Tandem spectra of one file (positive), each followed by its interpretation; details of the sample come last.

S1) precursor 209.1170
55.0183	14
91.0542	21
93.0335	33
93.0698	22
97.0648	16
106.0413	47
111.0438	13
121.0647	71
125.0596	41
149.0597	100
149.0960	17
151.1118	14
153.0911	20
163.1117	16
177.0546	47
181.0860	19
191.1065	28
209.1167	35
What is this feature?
Composition C12H17O3+; not identified further. RT 3.5 min.

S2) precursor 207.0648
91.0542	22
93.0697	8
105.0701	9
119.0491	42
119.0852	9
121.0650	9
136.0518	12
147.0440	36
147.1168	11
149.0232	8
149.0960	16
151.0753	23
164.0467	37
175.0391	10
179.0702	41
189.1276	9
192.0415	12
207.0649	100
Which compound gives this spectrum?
Composition C11H11O4+; not identified further. RT 3.5 min.

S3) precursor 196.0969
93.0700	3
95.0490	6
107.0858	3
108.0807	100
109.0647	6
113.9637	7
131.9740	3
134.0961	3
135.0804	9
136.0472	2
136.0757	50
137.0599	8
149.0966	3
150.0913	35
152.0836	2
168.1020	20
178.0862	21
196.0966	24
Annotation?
Fragments: 178.0862 C10H12NO2+, 150.0913 C9H12NO+, 136.0757 C8H10NO+, 108.0807 C7H10N+. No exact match. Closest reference: Vanylglycol, COc1cc(C(O)CO)ccc1O ([M+H-H2O]+ 167.0703), shifted by +29.0265 (+CH3N). 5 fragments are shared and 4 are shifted. That gives C10H14NO3+. The formula is firmer than the structure. RT 3.7 min.

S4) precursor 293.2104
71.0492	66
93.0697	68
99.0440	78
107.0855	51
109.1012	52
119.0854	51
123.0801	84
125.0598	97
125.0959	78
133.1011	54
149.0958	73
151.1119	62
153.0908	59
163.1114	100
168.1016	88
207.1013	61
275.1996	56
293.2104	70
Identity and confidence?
Fragment formulas: 163.1114 C11H15O+, 125.0959 C8H13O+, 125.0598 C7H9O2+, 123.0801 C8H11O+. Likely formula C18H28O3 ([M+H]+, ion C18H29O3+). RT 3.6 min.

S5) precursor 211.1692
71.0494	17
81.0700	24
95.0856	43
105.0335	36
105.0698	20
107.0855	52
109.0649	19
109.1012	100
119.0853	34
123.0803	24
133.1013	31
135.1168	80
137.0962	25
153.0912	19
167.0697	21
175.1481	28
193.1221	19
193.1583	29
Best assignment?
Composition C13H23O2+; not identified further. RT 3.6 min.

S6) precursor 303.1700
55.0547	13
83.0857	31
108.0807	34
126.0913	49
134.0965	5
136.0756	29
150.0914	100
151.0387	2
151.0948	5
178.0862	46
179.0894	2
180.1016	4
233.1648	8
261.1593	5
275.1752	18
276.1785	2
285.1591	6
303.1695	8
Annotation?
Fragment formulas: 178.0862 C10H12NO2+, 150.0914 C9H12NO+, 136.0756 C8H10NO+, 126.0913 C7H12NO+, 108.0807 C7H10N+, 83.0857 C6H11+. Composition C17H23N2O3+; not identified further. RT 3.6 min.

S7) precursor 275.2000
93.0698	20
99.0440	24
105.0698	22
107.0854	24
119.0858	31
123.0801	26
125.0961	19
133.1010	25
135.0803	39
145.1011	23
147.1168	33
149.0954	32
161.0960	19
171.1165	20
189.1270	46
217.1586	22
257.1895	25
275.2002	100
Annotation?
Fragment formulas: 189.1270 C13H17O+, 135.0803 C9H11O+. Composition C18H27O2+; not identified further. RT 3.6 min.

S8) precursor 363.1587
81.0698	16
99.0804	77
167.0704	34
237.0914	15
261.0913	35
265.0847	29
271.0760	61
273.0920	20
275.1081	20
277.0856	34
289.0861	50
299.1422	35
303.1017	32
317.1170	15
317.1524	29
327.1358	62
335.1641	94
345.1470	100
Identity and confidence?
Best ion formula, uncertain: C23H23O4+. RT 3.5 min.

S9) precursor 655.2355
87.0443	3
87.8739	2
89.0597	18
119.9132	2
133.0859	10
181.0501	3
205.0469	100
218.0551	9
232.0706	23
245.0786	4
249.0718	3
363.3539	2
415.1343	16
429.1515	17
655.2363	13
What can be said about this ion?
Likely formula C32H40O13 ([M+Na]+, ion C32H40NaO13+). RT 3.5 min.
Candidates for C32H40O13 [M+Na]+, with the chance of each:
- 0.08 COc1cc(C(O)C(CO)Oc2c(OC)cc(C(O)C(CO)Oc3c(OC)cc(C=CCO)cc3OC)cc2OC)ccc1O (in silico)
- 0.03 COc1cc(C(O)C(CO)Oc2c(OC)cc(C=CCO)cc2OC)ccc1OC(CO)C(O)c1cc(OC)c(O)c(OC)c1 (in silico)
- 0.89 not listed

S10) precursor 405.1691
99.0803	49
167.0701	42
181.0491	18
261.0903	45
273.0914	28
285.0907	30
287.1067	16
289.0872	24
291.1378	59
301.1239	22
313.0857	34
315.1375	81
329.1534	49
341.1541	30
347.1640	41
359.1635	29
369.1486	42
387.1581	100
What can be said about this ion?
Peaks explained: 387.1581 C25H23O4+, 315.1375 C22H19O2+, 291.1378 C20H19O2+. Composition C25H25O5+; not identified further. RT 3.5 min.

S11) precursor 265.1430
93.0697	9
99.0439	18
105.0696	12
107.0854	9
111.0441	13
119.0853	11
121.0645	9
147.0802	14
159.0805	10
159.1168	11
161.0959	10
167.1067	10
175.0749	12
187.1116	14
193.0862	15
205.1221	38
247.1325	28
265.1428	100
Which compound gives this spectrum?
Composition C15H21O4+; not identified further. RT 3.5 min.
Candidates, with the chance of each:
- 0.08 artemisinin, CC1CCC2C(C)C(=O)OC3OC4(C)CCC1C32OO4 as [M+H-H2O]+
- 0.03 3-Deoxy-11,13-dihydroisosecotanapartholide, CC(=O)CCC1C(C)C(=O)OC1C1=C(C)CCC1=O as [M+H]+
- 0.89 not listed

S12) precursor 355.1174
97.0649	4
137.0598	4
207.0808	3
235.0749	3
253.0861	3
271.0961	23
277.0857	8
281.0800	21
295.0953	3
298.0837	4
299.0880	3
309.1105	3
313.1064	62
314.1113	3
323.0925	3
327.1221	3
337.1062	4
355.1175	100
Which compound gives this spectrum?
Main product ions: 313.1064 C18H17O5+, 281.0800 C17H13O4+, 277.0857 C18H13O3+, 271.0961 C16H15O4+. Composition C20H19O6+; not identified further. RT 3.6 min.

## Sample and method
Species: Homo sapiens
Acquired on: Q Exactive
Run details: treatment: sleep restriction/sleep loss; extract: ethanol-water (9:1); material: stool; time: visit 2; method: C18 reverse phase, positive mode, Q Exactive
Title: ONR Primary - Stool
Repository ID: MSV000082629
